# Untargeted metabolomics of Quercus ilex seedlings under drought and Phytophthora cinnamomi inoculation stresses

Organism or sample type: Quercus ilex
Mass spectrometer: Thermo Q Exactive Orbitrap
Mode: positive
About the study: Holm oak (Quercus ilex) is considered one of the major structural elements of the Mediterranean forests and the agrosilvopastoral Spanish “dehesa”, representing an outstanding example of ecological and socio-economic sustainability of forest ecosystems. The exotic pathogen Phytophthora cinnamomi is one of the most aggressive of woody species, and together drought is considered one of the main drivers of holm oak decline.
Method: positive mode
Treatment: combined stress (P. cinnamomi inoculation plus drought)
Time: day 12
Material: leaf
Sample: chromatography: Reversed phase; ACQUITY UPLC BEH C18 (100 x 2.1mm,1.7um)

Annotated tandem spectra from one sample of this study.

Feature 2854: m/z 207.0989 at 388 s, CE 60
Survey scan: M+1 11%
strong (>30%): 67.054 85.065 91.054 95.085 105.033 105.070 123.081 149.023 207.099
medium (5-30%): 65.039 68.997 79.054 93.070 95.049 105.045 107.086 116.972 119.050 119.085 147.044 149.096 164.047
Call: The ion is C10H16NaO3+. Another ion of the same compound would help confirm this. Estimated probability 0.98.
Peaks: 65.039: C5H5+; 67.054: C5H7+; 68.997: C3HO2+; 79.054: C6H7+; 85.065: C5H9O+; 91.054: C7H7+; 93.070: C7H9+; 95.049: C6H7O+; 95.085: C7H11+; 105.033: C7H5O+; 105.070: C8H9+; 107.086: C8H11+; 119.050: C8H7O+ loss of C2H9NaO2; 119.085: C9H11+ loss of CH5NaO3; 123.081: C8H11O+ loss of C2H5NaO2; 149.096: C10H13O+ loss of H3NaO2; 207.099: C10H16NaO3+ precursor

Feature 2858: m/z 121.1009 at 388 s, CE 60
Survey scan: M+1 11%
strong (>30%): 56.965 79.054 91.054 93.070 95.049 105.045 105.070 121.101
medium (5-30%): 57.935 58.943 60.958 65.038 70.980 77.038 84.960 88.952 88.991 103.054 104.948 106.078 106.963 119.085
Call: The ion is C9H13+. Estimated probability 1.00.
Peaks: 65.038: C5H5+ loss of C4H8; 77.038: C6H5+ loss of C3H8; 79.054: C6H7+ loss of C3H6; 91.054: C7H7+ loss of C2H6; 93.070: C7H9+ loss of C2H4; 105.070: C8H9+ loss of CH4; 121.101: C9H13+ precursor
Ranked candidates for C9H14O [M+H-H2O]+: 0.05 2-methylocta-3,5,7-trien-2-ol, C=CC=CC=CC(C)(C)O; 0.05 nona-3,5,7-trien-2-ol, CC=CC=CC=CC(C)O; 0.04 2,6-dimethylhept-5-en-3-yn-2-ol, CC(C)=CC#CC(C)(C)O; 0.86 not listed

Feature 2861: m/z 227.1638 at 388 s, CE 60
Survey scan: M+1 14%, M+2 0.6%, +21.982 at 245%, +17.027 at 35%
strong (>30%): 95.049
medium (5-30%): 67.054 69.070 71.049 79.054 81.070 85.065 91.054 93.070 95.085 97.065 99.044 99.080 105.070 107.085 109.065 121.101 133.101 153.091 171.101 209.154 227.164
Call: C13H23O3+; most likely C13H22O3 as [M+H]+. No structure assigned. Estimated probability 0.93.
Peaks: 67.054: C5H7+; 69.070: C5H9+; 71.049: C4H7O+; 79.054: C6H7+; 81.070: C6H9+; 85.065: C5H9O+; 91.054: C7H7+; 93.070: C7H9+; 95.049: C6H7O+; 95.085: C7H11+; 97.065: C6H9O+; 99.044: C5H7O2+; 99.080: C6H11O+; 105.070: C8H9+; 107.085: C8H11+; 109.065: C7H9O+; 121.101: C9H13+; 133.101: C10H13+ loss of C3H10O3; 153.091: C9H13O2+ loss of C4H10O; 171.101: C9H15O3+ loss of C4H8; 209.154: C13H21O2+ loss of H2O; 227.164: C13H23O3+ precursor

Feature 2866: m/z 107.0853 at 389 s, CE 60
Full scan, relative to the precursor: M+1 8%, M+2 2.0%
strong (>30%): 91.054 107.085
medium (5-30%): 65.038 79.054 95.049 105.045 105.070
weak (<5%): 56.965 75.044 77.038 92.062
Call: The ion is C8H11+. Estimated probability 1.00.
Peaks: 65.038: C5H5+ loss of C3H6; 79.054: C6H7+ loss of C2H4; 91.054: C7H7+ loss of CH4; 107.085: C8H11+ precursor

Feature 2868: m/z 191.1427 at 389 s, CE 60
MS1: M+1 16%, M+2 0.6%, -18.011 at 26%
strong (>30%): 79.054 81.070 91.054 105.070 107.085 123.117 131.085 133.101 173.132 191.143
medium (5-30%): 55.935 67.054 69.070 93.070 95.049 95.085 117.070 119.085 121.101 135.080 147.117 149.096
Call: The ion is C13H19O+. Estimated probability 1.00.
Peaks: 67.054: C5H7+; 69.070: C5H9+; 79.054: C6H7+; 81.070: C6H9+; 91.054: C7H7+; 93.070: C7H9+ loss of C6H10O; 95.049: C6H7O+ loss of C7H12; 95.085: C7H11+ loss of C6H8O; 105.070: C8H9+ loss of C5H10O; 107.085: C8H11+ loss of C5H8O; 117.070: C9H9+ loss of C4H10O; 119.085: C9H11+ loss of C4H8O; 121.101: C9H13+ loss of C4H6O; 123.117: C9H15+ loss of C4H4O; 131.085: C10H11+ loss of C3H8O; 133.101: C10H13+ loss of C3H6O; 135.080: C9H11O+ loss of C4H8; 147.117: C11H15+ loss of C2H4O; 149.096: C10H13O+ loss of C3H6; 173.132: C13H17+ loss of H2O; 191.143: C13H19O+ precursor

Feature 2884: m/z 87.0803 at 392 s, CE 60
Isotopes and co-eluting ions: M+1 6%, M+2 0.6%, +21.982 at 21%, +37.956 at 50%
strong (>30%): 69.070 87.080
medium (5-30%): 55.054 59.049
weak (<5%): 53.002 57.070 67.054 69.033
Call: C5H11O+; most likely C5H10O as [M+H]+. No structure assigned. Estimated probability 0.99.
Peaks: 55.054: C4H7+ loss of CH4O; 57.070: C4H9+ loss of CH2O; 59.049: C3H7O+ loss of C2H4; 69.070: C5H9+ loss of H2O; 87.080: C5H11O+ precursor
Ranked candidates for C5H10O [M+H]+: 0.25 Cyclopentanol, OC1CCCC1; 0.05 2-Methyltetrahydrofuran, CC1CCCO1; 0.04 Isoprenol, C=C(C)CCO; 0.03 Tetrahydropyran, C1CCOCC1; 0.63 not listed

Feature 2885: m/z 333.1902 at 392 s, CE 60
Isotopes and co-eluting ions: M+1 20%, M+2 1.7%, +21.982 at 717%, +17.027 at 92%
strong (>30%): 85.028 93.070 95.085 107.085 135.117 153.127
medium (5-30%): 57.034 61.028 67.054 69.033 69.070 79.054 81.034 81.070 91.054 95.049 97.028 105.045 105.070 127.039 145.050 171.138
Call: C16H29O7+; most likely C16H28O7 as [M+H]+. No structure assigned. Class: Prenol lipids. Estimated probability 0.95.
Peaks: 57.034: C3H5O+; 61.028: C2H5O2+; 67.054: C5H7+; 69.033: C4H5O+; 69.070: C5H9+; 79.054: C6H7+; 81.034: C5H5O+; 81.070: C6H9+; 85.028: C4H5O2+; 91.054: C7H7+; 93.070: C7H9+; 95.049: C6H7O+; 95.085: C7H11+; 97.028: C5H5O2+; 105.070: C8H9+; 107.085: C8H11+; 127.039: C6H7O3+; 135.117: C10H15+; 145.050: C6H9O4+; 153.127: C10H17O+; 171.138: C10H19O2+

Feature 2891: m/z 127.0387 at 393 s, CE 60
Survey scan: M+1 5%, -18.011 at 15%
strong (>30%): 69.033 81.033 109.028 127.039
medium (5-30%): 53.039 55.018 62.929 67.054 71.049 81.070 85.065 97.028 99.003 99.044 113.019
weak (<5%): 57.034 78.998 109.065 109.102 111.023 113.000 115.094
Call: The ion is C6H7O3+. Class: Organooxygen compounds. Estimated probability 1.00.
Peaks: 53.039: C4H5+ loss of C2H2O3; 55.018: C3H3O+ loss of C3H4O2; 69.033: C4H5O+ loss of C2H2O2; 71.049: C4H7O+ loss of C2O2; 81.033: C5H5O+ loss of CH2O2; 97.028: C5H5O2+ loss of CH2O; 99.044: C5H7O2+ loss of CO; 109.028: C6H5O2+ loss of H2O; 127.039: C6H7O3+ precursor

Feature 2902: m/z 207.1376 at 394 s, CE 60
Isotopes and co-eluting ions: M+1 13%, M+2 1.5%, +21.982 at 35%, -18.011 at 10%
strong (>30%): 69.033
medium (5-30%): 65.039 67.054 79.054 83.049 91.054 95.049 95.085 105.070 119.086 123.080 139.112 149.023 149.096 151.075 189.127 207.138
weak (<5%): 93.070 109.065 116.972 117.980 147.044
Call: The ion is C13H19O2+. Estimated probability 1.00.
Peaks: 65.039: C5H5+; 67.054: C5H7+; 69.033: C4H5O+; 79.054: C6H7+; 83.049: C5H7O+; 91.054: C7H7+; 93.070: C7H9+; 95.049: C6H7O+; 95.085: C7H11+; 105.070: C8H9+; 109.065: C7H9O+ loss of C6H10O; 119.086: C9H11+ loss of C4H8O2; 123.080: C8H11O+ loss of C5H8O; 139.112: C9H15O+ loss of C4H4O; 149.096: C10H13O+ loss of C3H6O; 151.075: C9H11O2+ loss of C4H8; 189.127: C13H17O+ loss of H2O; 207.138: C13H19O2+ precursor

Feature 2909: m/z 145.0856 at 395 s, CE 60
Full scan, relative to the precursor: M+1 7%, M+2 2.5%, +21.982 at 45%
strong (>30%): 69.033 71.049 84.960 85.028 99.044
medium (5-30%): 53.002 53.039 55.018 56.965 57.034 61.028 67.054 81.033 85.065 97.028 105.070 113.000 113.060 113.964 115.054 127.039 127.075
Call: The ion is C7H13O3+. Estimated probability 0.94.
Peaks: 53.002: C3HO+ loss of C4H12O2; 53.039: C4H5+ loss of C3H8O3; 55.018: C3H3O+ loss of C4H10O2; 57.034: C3H5O+ loss of C4H8O2; 61.028: C2H5O2+ loss of C5H8O; 67.054: C5H7+ loss of C2H6O3; 69.033: C4H5O+ loss of C3H8O2; 71.049: C4H7O+ loss of C3H6O2; 81.033: C5H5O+ loss of C2H8O2; 85.028: C4H5O2+ loss of C3H8O; 85.065: C5H9O+ loss of C2H4O2; 97.028: C5H5O2+ loss of C2H8O; 99.044: C5H7O2+ loss of C2H6O; 113.060: C6H9O2+ loss of CH4O; 127.075: C7H11O2+ loss of H2O

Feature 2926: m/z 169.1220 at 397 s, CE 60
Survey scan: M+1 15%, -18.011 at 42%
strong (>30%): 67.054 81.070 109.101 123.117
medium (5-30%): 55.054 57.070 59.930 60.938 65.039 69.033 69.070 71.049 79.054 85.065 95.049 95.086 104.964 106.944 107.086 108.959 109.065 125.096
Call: The ion is C10H17O2+. Another ion of the same compound would help confirm this. Estimated probability 0.97.
Peaks: 55.054: C4H7+; 57.070: C4H9+; 65.039: C5H5+; 67.054: C5H7+; 69.033: C4H5O+; 69.070: C5H9+; 71.049: C4H7O+ loss of C6H10O; 79.054: C6H7+ loss of C4H10O2; 81.070: C6H9+ loss of C4H8O2; 85.065: C5H9O+ loss of C5H8O; 95.049: C6H7O+ loss of C4H10O; 95.086: C7H11+ loss of C3H6O2; 107.086: C8H11+ loss of C2H6O2; 109.065: C7H9O+ loss of C3H8O; 109.101: C8H13+ loss of C2H4O2; 123.117: C9H15+ loss of CH2O2; 125.096: C8H13O+ loss of C2H4O

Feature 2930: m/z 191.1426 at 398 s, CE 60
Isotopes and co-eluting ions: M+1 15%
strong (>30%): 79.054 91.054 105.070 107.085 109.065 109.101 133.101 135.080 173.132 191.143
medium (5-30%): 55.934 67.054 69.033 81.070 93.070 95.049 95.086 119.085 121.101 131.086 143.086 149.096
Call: The ion is C13H19O+. Estimated probability 1.00.
Peaks: 67.054: C5H7+; 69.033: C4H5O+; 79.054: C6H7+; 81.070: C6H9+; 91.054: C7H7+; 93.070: C7H9+ loss of C6H10O; 95.049: C6H7O+ loss of C7H12; 95.086: C7H11+ loss of C6H8O; 105.070: C8H9+ loss of C5H10O; 107.085: C8H11+ loss of C5H8O; 109.065: C7H9O+ loss of C6H10; 109.101: C8H13+ loss of C5H6O; 119.085: C9H11+ loss of C4H8O; 121.101: C9H13+ loss of C4H6O; 131.086: C10H11+ loss of C3H8O; 133.101: C10H13+ loss of C3H6O; 135.080: C9H11O+ loss of C4H8; 143.086: C11H11+ loss of C2H8O; 149.096: C10H13O+ loss of C3H6; 173.132: C13H17+ loss of H2O; 191.143: C13H19O+ precursor

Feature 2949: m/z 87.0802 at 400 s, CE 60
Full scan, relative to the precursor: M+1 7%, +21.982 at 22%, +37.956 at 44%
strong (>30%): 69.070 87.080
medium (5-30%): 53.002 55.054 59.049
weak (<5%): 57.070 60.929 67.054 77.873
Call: C5H11O+; most likely C5H10O as [M+H]+. No structure assigned. Estimated probability 0.99.
Peaks: 55.054: C4H7+ loss of CH4O; 59.049: C3H7O+ loss of C2H4; 69.070: C5H9+ loss of H2O; 87.080: C5H11O+ precursor
Ranked candidates for C5H10O [M+H]+: 0.25 Cyclopentanol, OC1CCCC1; 0.05 2-Methyltetrahydrofuran, CC1CCCO1; 0.04 Isoprenol, C=C(C)CCO; 0.03 Tetrahydropyran, C1CCOCC1; 0.63 not listed

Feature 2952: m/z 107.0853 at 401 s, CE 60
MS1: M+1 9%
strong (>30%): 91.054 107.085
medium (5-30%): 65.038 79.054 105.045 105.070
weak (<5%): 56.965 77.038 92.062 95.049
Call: The ion is C8H11+. Estimated probability 1.00.
Peaks: 65.038: C5H5+ loss of C3H6; 79.054: C6H7+ loss of C2H4; 91.054: C7H7+ loss of CH4; 107.085: C8H11+ precursor

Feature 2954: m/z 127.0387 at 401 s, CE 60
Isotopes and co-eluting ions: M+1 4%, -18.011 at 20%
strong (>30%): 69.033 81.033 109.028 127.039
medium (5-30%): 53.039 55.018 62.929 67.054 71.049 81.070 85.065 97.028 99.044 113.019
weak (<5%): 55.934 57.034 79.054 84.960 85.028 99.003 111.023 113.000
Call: The ion is C6H7O3+. Class: Organooxygen compounds. Estimated probability 1.00.
Peaks: 53.039: C4H5+ loss of C2H2O3; 55.018: C3H3O+ loss of C3H4O2; 69.033: C4H5O+ loss of C2H2O2; 71.049: C4H7O+ loss of C2O2; 81.033: C5H5O+ loss of CH2O2; 97.028: C5H5O2+ loss of CH2O; 99.044: C5H7O2+ loss of CO; 109.028: C6H5O2+ loss of H2O; 127.039: C6H7O3+ precursor

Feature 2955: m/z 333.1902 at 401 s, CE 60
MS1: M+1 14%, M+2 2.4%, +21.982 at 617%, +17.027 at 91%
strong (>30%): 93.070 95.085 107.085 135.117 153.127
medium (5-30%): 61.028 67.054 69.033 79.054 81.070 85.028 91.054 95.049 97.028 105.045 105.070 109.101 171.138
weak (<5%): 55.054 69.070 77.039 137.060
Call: C16H29O7+; most likely C16H28O7 as [M+H]+. No structure assigned. Class: Prenol lipids. Estimated probability 0.95.
Peaks: 55.054: C4H7+; 61.028: C2H5O2+; 67.054: C5H7+; 69.033: C4H5O+; 69.070: C5H9+; 77.039: C6H5+; 79.054: C6H7+; 81.070: C6H9+; 85.028: C4H5O2+; 91.054: C7H7+; 93.070: C7H9+; 95.049: C6H7O+; 95.085: C7H11+; 97.028: C5H5O2+; 105.070: C8H9+; 107.085: C8H11+; 109.101: C8H13+; 135.117: C10H15+; 137.060: C8H9O2+; 153.127: C10H17O+; 171.138: C10H19O2+

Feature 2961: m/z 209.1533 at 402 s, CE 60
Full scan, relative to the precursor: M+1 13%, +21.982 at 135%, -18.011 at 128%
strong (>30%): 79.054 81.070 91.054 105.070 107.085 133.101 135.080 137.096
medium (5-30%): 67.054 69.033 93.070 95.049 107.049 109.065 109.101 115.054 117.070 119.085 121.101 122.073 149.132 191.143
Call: The ion is C13H21O2+. Estimated probability 1.00.
Peaks: 67.054: C5H7+; 69.033: C4H5O+; 79.054: C6H7+; 81.070: C6H9+; 91.054: C7H7+; 93.070: C7H9+; 95.049: C6H7O+; 105.070: C8H9+; 107.049: C7H7O+; 107.085: C8H11+; 109.065: C7H9O+; 109.101: C8H13+; 119.085: C9H11+ loss of C4H10O2; 121.101: C9H13+ loss of C4H8O2; 122.073: C8H10O+•; 133.101: C10H13+ loss of C3H8O2; 135.080: C9H11O+ loss of C4H10O; 137.096: C9H13O+ loss of C4H8O; 149.132: C11H17+ loss of C2H4O2; 191.143: C13H19O+ loss of H2O

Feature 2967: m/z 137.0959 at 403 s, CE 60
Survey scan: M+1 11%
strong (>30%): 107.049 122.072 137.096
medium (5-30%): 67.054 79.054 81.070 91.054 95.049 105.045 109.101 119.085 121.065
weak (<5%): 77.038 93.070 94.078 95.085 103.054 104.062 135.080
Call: The ion is C9H13O+. Estimated probability 1.00.
Peaks: 67.054: C5H7+ loss of C4H6O; 77.038: C6H5+ loss of C3H8O; 79.054: C6H7+ loss of C3H6O; 81.070: C6H9+ loss of C3H4O; 91.054: C7H7+ loss of C2H6O; 93.070: C7H9+ loss of C2H4O; 95.049: C6H7O+ loss of C3H6; 95.085: C7H11+ loss of C2H2O; 107.049: C7H7O+ loss of C2H6; 109.101: C8H13+ loss of CO; 119.085: C9H11+ loss of H2O; 121.065: C8H9O+ loss of CH4; 122.072: C8H10O+•; 137.096: C9H13O+ precursor

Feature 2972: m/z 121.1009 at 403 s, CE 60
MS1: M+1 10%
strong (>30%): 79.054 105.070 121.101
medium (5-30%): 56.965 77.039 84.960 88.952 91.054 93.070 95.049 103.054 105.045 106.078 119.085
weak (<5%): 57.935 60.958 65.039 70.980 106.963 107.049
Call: The ion is C9H13+. Estimated probability 0.99.
Peaks: 77.039: C6H5+ loss of C3H8; 79.054: C6H7+ loss of C3H6; 91.054: C7H7+ loss of C2H6; 93.070: C7H9+ loss of C2H4; 105.070: C8H9+ loss of CH4; 121.101: C9H13+ precursor
Ranked candidates for C9H14O [M+H-H2O]+: 0.05 2,4,6-trimethylcyclohexa-2,4-dien-1-ol, CC1=CC(C)C(O)C(C)=C1; 0.05 4,6,6-trimethylcyclohexa-2,4-dien-1-ol, CC1=CC(C)(C)C(O)C=C1; 0.05 1,4,6-trimethylcyclohexa-2,4-dien-1-ol, CC1=CC(C)C(C)(O)C=C1; 0.03 1,2,3,4-tetramethylcyclopenta-2,4-dien-1-ol, CC1=CC(C)(O)C(C)=C1C; 0.82 not listed

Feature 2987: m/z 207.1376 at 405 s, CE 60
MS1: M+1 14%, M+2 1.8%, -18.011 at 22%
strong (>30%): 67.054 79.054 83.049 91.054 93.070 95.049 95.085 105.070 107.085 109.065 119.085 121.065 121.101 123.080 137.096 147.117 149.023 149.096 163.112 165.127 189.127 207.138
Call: The ion is C13H19O2+. Estimated probability 1.00.
Peaks: 67.054: C5H7+; 79.054: C6H7+; 83.049: C5H7O+; 91.054: C7H7+; 93.070: C7H9+; 95.049: C6H7O+; 95.085: C7H11+; 105.070: C8H9+; 107.085: C8H11+; 109.065: C7H9O+ loss of C6H10O; 119.085: C9H11+ loss of C4H8O2; 121.065: C8H9O+ loss of C5H10O; 121.101: C9H13+ loss of C4H6O2; 123.080: C8H11O+ loss of C5H8O; 137.096: C9H13O+ loss of C4H6O; 147.117: C11H15+ loss of C2H4O2; 149.096: C10H13O+ loss of C3H6O; 163.112: C11H15O+ loss of C2H4O; 165.127: C11H17O+ loss of C2H2O; 189.127: C13H17O+ loss of H2O; 207.138: C13H19O2+ precursor

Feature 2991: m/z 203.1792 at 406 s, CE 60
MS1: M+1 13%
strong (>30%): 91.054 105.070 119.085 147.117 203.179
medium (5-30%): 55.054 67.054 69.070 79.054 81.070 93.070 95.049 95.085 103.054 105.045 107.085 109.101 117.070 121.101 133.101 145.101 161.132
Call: The ion is C15H23+. Estimated probability 1.00.
Peaks: 55.054: C4H7+; 67.054: C5H7+; 69.070: C5H9+; 79.054: C6H7+; 81.070: C6H9+; 91.054: C7H7+; 93.070: C7H9+; 95.085: C7H11+; 103.054: C8H7+; 105.070: C8H9+ loss of C7H14; 107.085: C8H11+ loss of C7H12; 109.101: C8H13+ loss of C7H10; 117.070: C9H9+ loss of C6H14; 119.085: C9H11+ loss of C6H12; 121.101: C9H13+ loss of C6H10; 133.101: C10H13+ loss of C5H10; 145.101: C11H13+ loss of C4H10; 147.117: C11H15+ loss of C4H8; 161.132: C12H17+ loss of C3H6; 203.179: C15H23+ precursor

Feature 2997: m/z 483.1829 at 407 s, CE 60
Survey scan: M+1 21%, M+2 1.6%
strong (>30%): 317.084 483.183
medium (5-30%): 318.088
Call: C21H32NaO11+; most likely C21H32O11 as [M+Na]+. No structure assigned. Estimated probability 0.99.
Peaks: 317.084: C11H18NaO9+; 483.183: C21H32NaO11+ precursor
Ranked candidates for C21H32O11 [M+Na]+: 0.16 C=C(C)C1CC=C(C(=O)OC2OC(COC3OCC(O)C(O)C3O)C(O)C(O)C2O)CC1; 0.04 CC1(C)C2CC=C(C(=O)OC3OC(COC4OCC(O)C(O)C4O)C(O)C(O)C3O)C1C2; 0.80 not listed

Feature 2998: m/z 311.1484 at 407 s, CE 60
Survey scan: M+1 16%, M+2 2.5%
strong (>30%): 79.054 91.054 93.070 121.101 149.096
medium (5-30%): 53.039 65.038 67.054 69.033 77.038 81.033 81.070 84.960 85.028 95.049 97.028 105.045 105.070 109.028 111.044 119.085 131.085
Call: The ion is C16H23O6+. Estimated probability 0.99.
Peaks: 53.039: C4H5+; 65.038: C5H5+; 67.054: C5H7+; 69.033: C4H5O+; 77.038: C6H5+; 79.054: C6H7+; 81.033: C5H5O+; 81.070: C6H9+; 85.028: C4H5O2+; 91.054: C7H7+; 93.070: C7H9+; 95.049: C6H7O+; 97.028: C5H5O2+; 105.070: C8H9+; 109.028: C6H5O2+; 111.044: C6H7O2+; 119.085: C9H11+; 121.101: C9H13+; 131.085: C10H11+; 149.096: C10H13O+

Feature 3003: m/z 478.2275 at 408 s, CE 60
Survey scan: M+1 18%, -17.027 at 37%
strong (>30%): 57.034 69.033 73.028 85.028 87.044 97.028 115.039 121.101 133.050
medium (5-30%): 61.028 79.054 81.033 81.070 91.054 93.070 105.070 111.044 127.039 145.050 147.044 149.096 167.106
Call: C21H36NO11+; most likely C21H32O11 as [M+NH4]+. No structure assigned. Estimated probability 0.98.
Peaks: 57.034: C3H5O+; 61.028: C2H5O2+; 69.033: C4H5O+; 73.028: C3H5O2+; 79.054: C6H7+; 81.033: C5H5O+; 81.070: C6H9+; 85.028: C4H5O2+; 87.044: C4H7O2+; 91.054: C7H7+; 93.070: C7H9+; 97.028: C5H5O2+; 105.070: C8H9+; 111.044: C6H7O2+; 115.039: C5H7O3+; 121.101: C9H13+; 127.039: C6H7O3+; 133.050: C5H9O4+; 145.050: C6H9O4+; 147.044: C9H7O2+; 149.096: C10H13O+; 167.106: C10H15O2+
Ranked candidates for C21H32O11 [M+NH4]+: 0.21 CC1(C)C2CC=C(C(=O)OC3OC(COC4OCC(O)C(O)C4O)C(O)C(O)C3O)C1C2; 0.09 C=C(C)C1CC=C(C(=O)OC2OC(COC3OCC(O)C(O)C3O)C(O)C(O)C2O)CC1; 0.70 not listed

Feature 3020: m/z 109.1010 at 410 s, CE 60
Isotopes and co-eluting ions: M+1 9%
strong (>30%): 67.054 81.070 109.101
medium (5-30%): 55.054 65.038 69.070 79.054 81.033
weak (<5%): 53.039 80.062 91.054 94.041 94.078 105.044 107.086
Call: The ion is C8H13+. Possibly formed in the source. Estimated probability 1.00.
Peaks: 55.054: C4H7+ loss of C4H6; 65.038: C5H5+ loss of C3H8; 67.054: C5H7+ loss of C3H6; 69.070: C5H9+ loss of C3H4; 79.054: C6H7+ loss of C2H6; 81.070: C6H9+ loss of C2H4; 109.101: C8H13+ precursor
